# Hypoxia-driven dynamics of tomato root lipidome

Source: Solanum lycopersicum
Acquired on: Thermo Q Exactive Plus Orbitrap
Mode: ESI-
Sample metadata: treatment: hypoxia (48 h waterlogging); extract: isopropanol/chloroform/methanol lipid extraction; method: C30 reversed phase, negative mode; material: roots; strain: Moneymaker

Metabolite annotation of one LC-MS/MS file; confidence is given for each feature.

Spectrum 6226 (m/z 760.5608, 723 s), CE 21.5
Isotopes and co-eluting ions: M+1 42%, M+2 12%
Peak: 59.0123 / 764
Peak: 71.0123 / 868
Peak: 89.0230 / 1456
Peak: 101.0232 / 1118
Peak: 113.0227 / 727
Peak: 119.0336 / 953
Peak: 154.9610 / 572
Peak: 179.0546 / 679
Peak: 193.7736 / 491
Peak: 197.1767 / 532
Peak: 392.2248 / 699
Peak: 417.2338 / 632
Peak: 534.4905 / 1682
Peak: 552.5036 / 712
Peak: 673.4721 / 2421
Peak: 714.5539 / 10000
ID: Fragments: 714.5539 C40H76NO9-, 417.2338 C17H37O11-. Ion formula C41H78NO11-; adduct and structure open. Likely class: Sphingolipids. Confidence 0.97.

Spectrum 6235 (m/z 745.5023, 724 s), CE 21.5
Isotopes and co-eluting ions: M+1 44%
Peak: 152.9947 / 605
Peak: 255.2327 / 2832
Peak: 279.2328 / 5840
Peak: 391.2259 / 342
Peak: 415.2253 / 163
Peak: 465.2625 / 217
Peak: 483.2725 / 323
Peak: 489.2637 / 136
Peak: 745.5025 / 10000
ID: PG 16:0_18:2, C40H75O10P, [M-H]-; phosphatidylglycerol (or its isomer BMP) by its class-specific fragments.

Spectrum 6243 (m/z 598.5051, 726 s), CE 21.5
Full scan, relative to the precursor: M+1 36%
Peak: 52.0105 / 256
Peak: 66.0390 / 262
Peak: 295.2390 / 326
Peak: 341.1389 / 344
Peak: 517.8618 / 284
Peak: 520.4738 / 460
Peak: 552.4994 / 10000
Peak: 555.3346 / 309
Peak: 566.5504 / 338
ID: Ion formula C35H68NO6-; adduct and structure open. Confidence 0.97.

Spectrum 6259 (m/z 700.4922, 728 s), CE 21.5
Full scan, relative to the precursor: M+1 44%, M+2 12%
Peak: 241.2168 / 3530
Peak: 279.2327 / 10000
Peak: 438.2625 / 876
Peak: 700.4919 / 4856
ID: Lipid: PE 15:0_18:2 (C38H72NO8P, [M-H]-).

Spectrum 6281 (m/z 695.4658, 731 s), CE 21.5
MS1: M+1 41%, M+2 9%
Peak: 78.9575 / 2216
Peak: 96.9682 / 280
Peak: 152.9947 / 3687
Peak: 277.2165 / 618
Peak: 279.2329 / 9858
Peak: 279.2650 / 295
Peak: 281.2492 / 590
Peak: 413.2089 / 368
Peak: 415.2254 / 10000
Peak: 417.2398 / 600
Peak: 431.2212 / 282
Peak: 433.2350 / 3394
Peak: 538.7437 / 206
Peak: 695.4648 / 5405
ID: Peaks explained: 433.2350 C21H38O7P-, 415.2254 C21H36O6P-, 279.2329 C18H31O2-. phosphatidic acid; PA 18:2_18:2; C39H69O8P; [M-H]-.

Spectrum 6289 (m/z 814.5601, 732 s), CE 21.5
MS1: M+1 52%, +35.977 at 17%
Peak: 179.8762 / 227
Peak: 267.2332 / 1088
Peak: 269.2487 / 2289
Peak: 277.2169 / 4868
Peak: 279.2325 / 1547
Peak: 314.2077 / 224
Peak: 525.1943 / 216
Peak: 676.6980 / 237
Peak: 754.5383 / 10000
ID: Lipid: PC 35:3 (C43H80NO8P, [M+HCOO]-).

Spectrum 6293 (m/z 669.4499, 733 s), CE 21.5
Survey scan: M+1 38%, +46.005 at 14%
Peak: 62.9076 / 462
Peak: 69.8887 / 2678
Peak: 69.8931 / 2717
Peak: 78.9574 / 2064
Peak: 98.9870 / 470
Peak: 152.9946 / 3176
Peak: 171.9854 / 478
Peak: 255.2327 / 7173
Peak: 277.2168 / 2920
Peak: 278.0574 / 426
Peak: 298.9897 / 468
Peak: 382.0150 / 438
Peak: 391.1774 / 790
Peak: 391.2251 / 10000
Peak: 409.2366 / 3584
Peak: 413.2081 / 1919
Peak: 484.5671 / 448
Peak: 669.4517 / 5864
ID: Assigned ions: 409.2366 C19H38O7P-, 391.2251 C19H36O6P-, 277.2168 C18H29O2-, 255.2327 C16H31O2-. [M-H]- of PA 16:0_18:3, C37H67O8P (rule-based lipid annotation).

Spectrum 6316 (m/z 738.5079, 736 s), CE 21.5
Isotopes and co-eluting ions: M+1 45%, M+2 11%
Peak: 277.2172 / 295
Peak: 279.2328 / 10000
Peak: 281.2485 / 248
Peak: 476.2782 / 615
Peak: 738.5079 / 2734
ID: phosphatidylethanolamine; PE 18:2_18:2; C41H74NO8P; [M-H]-.

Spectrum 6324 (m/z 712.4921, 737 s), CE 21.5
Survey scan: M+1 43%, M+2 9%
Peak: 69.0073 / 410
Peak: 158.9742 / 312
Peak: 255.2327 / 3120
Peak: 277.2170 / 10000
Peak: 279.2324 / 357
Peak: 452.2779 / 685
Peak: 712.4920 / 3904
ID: Peaks explained: 277.2170 C18H29O2-, 255.2327 C16H31O2-. phosphatidylethanolamine; PE 16:0_18:3; C39H72NO8P; [M-H]-.

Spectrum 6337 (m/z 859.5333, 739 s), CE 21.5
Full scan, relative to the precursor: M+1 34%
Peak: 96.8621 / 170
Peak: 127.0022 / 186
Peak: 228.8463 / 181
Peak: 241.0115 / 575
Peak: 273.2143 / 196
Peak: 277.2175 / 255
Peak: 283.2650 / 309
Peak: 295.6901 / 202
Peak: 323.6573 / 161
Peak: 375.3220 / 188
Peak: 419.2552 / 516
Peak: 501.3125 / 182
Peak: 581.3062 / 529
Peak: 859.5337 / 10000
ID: [M-H]- of PI 18:0_18:3, C45H81O13P (rule-based lipid annotation).

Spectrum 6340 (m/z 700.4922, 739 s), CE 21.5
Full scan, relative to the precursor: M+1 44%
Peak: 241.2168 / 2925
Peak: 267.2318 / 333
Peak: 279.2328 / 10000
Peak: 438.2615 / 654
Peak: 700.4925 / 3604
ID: [M-H]- of PE 15:0_18:2, C38H72NO8P (rule-based lipid annotation).

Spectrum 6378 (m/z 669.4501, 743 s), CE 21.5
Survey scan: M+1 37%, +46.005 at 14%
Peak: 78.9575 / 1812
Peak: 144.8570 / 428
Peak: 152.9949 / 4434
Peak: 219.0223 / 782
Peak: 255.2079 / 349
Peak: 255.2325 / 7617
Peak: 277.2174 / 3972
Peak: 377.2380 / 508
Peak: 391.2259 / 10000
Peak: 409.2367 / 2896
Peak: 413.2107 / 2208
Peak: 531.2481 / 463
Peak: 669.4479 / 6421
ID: Main product ions: 409.2367 C19H38O7P-, 391.2259 C19H36O6P-, 277.2174 C18H29O2-, 255.2325 C16H31O2-, 219.0223 C11H8O3P-, 152.9949 C3H6O5P-. Level 3: PA 16:0_18:3 | C37H67O8P | [M-H]-.

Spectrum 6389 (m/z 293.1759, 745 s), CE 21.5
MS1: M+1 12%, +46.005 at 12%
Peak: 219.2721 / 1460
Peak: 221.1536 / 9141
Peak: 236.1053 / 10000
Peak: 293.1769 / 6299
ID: Ion formula C17H25O4-; adduct and structure open. Confidence 0.93.

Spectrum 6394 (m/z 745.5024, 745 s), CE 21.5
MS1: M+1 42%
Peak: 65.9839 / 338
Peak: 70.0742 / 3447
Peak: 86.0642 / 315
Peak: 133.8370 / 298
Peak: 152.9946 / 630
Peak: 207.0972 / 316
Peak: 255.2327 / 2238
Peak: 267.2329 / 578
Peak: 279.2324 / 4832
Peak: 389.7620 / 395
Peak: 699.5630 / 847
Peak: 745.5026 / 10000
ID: Main product ions: 279.2324 C18H31O2-, 267.2329 C17H31O2-, 255.2327 C16H31O2-. PG 16:0_18:2, C40H75O10P, [M-H]-; phosphatidylglycerol (or its isomer BMP) by its class-specific fragments.

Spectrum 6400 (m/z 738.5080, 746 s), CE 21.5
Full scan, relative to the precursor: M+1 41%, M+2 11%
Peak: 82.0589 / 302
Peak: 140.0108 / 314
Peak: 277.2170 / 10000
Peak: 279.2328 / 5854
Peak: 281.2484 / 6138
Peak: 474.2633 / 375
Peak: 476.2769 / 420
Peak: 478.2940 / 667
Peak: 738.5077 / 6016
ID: Level 3: PE 36:4 | C41H74NO8P | [M-H]-.

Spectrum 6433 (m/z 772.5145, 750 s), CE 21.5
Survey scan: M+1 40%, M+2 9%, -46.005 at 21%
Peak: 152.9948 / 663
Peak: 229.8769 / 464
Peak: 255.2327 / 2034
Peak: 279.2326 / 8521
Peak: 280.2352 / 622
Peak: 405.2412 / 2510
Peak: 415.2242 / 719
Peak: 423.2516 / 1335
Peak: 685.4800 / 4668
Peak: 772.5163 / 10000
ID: Ion formula C41H75NO10P-; adduct and structure open. Likely class: Glycerophospholipids. Confidence 1.00.

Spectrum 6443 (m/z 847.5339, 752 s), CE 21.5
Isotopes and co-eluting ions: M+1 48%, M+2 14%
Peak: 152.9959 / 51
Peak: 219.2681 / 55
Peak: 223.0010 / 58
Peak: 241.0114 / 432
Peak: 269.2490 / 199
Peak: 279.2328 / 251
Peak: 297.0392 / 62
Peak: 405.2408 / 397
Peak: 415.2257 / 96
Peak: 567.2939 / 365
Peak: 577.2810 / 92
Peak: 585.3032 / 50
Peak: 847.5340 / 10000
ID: Lipid: PI 17:0_18:2 (C44H81O13P, [M-H]-).

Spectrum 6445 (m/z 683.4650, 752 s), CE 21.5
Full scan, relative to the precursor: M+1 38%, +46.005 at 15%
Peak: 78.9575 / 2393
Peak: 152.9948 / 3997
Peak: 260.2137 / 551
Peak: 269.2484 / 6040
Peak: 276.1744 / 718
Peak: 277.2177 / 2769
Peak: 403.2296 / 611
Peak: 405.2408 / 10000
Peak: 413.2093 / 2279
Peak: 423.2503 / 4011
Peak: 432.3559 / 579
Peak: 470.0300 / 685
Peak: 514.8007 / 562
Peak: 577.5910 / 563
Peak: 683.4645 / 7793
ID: Head-group and chain ions give phosphatidic acid: PA 17:0_18:3, C38H69O8P, [M-H]-.

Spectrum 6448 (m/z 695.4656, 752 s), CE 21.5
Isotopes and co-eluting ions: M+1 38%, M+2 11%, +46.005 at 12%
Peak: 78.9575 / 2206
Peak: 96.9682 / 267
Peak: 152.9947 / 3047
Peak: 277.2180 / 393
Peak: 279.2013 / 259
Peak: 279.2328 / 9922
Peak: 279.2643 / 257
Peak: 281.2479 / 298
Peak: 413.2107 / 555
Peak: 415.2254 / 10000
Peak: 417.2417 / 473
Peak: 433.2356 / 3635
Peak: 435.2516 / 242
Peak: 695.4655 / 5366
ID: Assigned ions: 433.2356 C21H38O7P-, 415.2254 C21H36O6P-, 279.2328 C18H31O2-. Head-group and chain ions give phosphatidic acid: PA 18:2_18:2, C39H69O8P, [M-H]-.

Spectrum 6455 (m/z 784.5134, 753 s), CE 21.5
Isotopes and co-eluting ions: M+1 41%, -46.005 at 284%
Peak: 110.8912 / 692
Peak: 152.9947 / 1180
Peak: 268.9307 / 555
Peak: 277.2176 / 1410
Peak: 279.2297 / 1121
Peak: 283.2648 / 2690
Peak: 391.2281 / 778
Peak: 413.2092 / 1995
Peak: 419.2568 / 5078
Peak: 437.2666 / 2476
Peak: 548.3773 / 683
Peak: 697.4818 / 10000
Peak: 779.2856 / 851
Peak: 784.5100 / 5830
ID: Main product ions: 697.4818 C39H70O8P-, 419.2568 C21H40O6P-, 283.2648 C18H35O2-. Fragments are those of a phosphatidylserine. Mass fits PS 18:0_18:3, C42H76NO10P, as [M-H]-.

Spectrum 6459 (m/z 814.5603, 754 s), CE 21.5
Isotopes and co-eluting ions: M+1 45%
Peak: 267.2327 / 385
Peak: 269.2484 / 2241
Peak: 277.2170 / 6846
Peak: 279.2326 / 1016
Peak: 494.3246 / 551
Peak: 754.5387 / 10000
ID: Fragments are those of a phosphatidylcholine. Mass fits PC 17:0_18:3, C43H80NO8P, as [M+HCOO]-.

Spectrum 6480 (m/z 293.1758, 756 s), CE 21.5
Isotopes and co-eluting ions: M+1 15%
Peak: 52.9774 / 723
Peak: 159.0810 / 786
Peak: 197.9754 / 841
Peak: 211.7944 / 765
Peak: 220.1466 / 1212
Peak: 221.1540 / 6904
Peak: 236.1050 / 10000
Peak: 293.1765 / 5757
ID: Ion formula C17H25O4-; adduct and structure open. Confidence 1.00.

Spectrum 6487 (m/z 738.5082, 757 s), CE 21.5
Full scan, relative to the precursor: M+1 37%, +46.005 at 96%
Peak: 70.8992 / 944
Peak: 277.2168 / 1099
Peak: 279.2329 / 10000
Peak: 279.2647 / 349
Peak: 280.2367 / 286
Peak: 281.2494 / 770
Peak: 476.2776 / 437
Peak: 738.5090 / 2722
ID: Fragment formulas: 476.2776 C23H43NO7P-, 279.2329 C18H31O2-, 277.2168 C18H29O2-. C41H73NO8P-; most likely C41H74NO8P as [M-H]-. No structure assigned. Confidence 0.97.

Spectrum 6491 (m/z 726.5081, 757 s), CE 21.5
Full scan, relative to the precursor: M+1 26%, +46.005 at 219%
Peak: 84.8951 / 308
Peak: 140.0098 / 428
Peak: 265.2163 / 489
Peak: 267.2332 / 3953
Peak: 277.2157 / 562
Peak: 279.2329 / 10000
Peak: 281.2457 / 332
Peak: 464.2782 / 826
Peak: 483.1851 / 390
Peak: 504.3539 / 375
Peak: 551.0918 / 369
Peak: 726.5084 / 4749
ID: C40H73NO8P-; most likely C40H74NO8P as [M-H]-. No structure assigned. Likely class: Glycerophospholipids. Confidence 1.00.

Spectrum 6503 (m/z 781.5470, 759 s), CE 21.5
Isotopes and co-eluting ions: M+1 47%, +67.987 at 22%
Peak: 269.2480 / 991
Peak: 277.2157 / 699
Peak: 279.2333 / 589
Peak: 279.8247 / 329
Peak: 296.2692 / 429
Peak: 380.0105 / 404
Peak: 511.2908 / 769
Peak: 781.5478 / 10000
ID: Unassigned.

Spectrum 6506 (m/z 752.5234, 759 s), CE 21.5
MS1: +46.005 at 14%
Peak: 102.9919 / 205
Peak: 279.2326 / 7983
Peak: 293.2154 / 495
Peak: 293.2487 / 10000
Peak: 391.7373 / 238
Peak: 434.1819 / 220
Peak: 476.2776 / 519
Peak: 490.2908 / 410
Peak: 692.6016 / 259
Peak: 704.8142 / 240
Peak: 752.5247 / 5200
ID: C42H75NO8P-; most likely C42H76NO8P as [M-H]-. No structure assigned. Confidence 1.00.

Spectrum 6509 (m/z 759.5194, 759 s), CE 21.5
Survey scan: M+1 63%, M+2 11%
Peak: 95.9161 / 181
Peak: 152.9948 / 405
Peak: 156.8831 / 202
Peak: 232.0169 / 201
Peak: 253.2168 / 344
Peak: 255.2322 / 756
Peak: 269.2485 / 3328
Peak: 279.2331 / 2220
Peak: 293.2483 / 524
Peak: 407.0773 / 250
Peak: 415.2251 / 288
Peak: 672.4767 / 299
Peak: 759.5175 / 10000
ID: phosphatidylglycerol (or its isomer BMP); PG 17:0_18:2; C41H77O10P; [M-H]-.

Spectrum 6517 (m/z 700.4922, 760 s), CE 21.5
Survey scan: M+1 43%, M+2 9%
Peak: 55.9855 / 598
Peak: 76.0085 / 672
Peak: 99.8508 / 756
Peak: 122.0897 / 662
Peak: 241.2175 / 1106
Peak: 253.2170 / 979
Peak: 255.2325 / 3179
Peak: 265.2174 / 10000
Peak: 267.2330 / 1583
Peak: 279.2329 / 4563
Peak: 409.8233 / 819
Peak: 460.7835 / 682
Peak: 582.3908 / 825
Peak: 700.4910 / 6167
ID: Assigned ions: 279.2329 C18H31O2-, 265.2174 C17H29O2-, 255.2325 C16H31O2-. C38H71NO8P-; most likely C38H72NO8P as [M-H]-. No structure assigned. Likely class: Glycerophospholipids. Confidence 0.97.

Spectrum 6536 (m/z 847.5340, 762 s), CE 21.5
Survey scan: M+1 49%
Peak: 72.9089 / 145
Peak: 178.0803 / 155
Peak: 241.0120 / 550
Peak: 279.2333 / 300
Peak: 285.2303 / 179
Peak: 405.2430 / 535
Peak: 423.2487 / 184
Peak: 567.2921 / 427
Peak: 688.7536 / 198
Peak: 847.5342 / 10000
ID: C44H80O13P-; most likely C44H81O13P as [M-H]-. No structure assigned. Confidence 0.97.
